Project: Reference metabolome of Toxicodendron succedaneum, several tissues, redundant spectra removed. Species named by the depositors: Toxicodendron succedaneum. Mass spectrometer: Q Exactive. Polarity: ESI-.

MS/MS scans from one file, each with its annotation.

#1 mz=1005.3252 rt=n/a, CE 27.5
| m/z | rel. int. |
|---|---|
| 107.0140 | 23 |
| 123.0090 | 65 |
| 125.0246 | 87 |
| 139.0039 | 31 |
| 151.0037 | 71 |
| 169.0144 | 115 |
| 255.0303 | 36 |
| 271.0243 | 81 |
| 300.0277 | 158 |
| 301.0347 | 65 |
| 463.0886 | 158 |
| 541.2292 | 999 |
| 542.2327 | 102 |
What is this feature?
Unknown.

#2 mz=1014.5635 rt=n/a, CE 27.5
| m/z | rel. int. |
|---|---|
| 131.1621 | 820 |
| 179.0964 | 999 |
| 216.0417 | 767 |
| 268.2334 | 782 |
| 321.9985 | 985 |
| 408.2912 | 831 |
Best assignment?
Unknown.

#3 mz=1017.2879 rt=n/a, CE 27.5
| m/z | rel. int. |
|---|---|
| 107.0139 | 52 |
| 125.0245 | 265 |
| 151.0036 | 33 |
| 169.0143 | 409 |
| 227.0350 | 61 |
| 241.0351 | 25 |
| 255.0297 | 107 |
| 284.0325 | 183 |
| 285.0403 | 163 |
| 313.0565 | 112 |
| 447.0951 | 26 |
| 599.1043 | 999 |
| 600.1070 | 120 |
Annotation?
Unassigned.

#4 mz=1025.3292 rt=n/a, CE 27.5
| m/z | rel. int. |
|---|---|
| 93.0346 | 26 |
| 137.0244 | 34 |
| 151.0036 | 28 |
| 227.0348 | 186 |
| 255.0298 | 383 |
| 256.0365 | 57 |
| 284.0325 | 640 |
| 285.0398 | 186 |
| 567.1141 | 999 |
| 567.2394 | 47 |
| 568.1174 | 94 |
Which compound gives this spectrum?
Not annotated.

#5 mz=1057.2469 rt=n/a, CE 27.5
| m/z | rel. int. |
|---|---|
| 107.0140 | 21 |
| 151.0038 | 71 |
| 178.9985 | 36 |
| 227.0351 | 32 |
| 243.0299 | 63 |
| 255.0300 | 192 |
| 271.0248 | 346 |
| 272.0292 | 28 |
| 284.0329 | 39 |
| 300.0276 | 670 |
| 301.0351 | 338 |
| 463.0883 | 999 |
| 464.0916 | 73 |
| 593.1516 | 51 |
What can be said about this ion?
Not annotated.

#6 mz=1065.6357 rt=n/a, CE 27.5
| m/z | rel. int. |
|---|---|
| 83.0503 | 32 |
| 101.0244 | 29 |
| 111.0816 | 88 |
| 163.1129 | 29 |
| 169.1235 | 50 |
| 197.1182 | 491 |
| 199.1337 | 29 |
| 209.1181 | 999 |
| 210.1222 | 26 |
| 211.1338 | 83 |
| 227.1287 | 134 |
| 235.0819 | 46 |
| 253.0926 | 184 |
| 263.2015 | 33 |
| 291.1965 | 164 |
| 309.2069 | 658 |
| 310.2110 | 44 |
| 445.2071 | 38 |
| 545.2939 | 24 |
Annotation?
Not annotated.

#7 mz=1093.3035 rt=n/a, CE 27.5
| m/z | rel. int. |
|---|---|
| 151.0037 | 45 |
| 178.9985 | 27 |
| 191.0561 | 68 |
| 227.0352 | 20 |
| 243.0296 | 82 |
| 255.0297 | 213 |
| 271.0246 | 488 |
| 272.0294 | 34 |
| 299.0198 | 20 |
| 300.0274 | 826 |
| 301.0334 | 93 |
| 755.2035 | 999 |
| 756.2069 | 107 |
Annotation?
Ion C49H57O28-, likely [M-H]- of C49H58O28; structure open. Class: Flavonoids. Confidence 0.90.
Peaks:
191.0561: C7H11O6-
243.0296: C13H7O5-
300.0274: C15H8O7-•
755.2035: C33H39O20-

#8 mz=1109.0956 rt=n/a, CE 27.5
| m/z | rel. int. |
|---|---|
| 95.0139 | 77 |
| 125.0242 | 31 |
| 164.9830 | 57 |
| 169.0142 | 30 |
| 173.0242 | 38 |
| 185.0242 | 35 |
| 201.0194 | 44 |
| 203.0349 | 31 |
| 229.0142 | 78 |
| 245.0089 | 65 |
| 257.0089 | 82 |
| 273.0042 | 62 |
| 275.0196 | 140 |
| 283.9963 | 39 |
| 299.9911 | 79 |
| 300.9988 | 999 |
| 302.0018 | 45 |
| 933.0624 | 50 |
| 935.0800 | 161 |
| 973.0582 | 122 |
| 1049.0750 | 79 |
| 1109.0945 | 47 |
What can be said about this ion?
No confident match or formula.
